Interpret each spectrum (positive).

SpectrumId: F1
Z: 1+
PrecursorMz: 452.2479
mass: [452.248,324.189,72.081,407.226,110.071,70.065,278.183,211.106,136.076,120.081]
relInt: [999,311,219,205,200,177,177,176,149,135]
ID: Ion C19H35N5NaO6+, likely [M+Na]+ of C19H35N5O6; structure open. Confidence 0.98. Elutes at 0.8 min.
Peak assignments: 452.248 precursor | 407.226 C18H32N4NaO5+ (loss of CH3NO) | 136.076 C8H10NO+ | 120.081 C8H10N+ | 110.071 C5H8N3+ | 72.081 C4H10N+ | 70.065 C4H8N+

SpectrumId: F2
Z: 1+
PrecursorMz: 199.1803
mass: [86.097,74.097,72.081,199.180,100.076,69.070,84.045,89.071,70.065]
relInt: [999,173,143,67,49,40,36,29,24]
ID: Ion formula C11H23N2O+; adduct and structure open. Confidence 0.94. Elutes at 0.7 min.
Peak assignments: 199.180 precursor | 100.076 C5H10NO+ (loss of C6H13N) | 86.097 C5H12N+ | 74.097 C4H12N+ | 72.081 C4H10N+

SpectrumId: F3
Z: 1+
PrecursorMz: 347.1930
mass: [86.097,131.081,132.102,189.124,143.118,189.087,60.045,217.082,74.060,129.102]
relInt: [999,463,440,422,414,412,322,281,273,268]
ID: Ion C14H27N4O6+, likely [M+H]+ of C14H26N4O6; structure open. Class: Polypeptides. Confidence 0.91. Elutes at 0.7 min.
Peak assignments: 217.082 C8H13N2O5+ | 189.124 C8H17N2O3+ | 189.087 C7H13N2O4+ | 143.118 C7H15N2O+ | 132.102 C6H14NO2+ | 131.081 C5H11N2O2+ | 86.097 C5H12N+ | 74.060 C3H8NO+ | 60.045 C2H6NO+

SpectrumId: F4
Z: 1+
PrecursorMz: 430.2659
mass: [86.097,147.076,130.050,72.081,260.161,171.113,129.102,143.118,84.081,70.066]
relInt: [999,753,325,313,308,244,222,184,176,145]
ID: Ion C19H36N5O6+, likely [M+H]+ of C19H35N5O6; structure open. Confidence 0.99. Elutes at 0.8 min.
Peak assignments: 260.161 C11H22N3O4+ | 171.113 C8H15N2O2+ | 147.076 C5H11N2O3+ | 143.118 C7H15N2O+ | 130.050 C5H8NO3+ | 86.097 C5H12N+ | 84.081 C5H10N+ | 72.081 C4H10N+ | 70.066 C4H8N+

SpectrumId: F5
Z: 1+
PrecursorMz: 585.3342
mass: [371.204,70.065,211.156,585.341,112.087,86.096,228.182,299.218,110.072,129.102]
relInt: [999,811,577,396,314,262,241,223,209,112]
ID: Ion C25H45N8O8+, likely [M+H]+ of C25H44N8O8; structure open. Class: Polypeptides. Confidence 0.92. Elutes at 0.8 min.
Candidates for C25H44N8O8 [M+H]+, with the chance of each: CC(C)C(NC(=O)C1CCCN1C(=O)C(CC(=O)O)NC(=O)C(NC(=O)C(N)CCCNC(=N)N)C(C)C)C(=O)O (in silico) (0.16) | other (0.84)
Peak assignments: 585.341 precursor | 371.204 C15H27N6O5+ | 299.218 C13H27N6O2+ | 228.182 C10H22N5O+ | 211.156 C10H19N4O+ | 112.087 C5H10N3+ | 110.072 C5H8N3+ | 86.096 C5H12N+ | 70.065 C4H8N+

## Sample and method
Sample origin: Mus musculus
Acquired on: Q Exactive
This injection: material: colon; extract: methanol-water (1:1); method: reverse phase C18, positive ESI, Q Exactive
Title: ABX 3D Mouse Plates 1-16
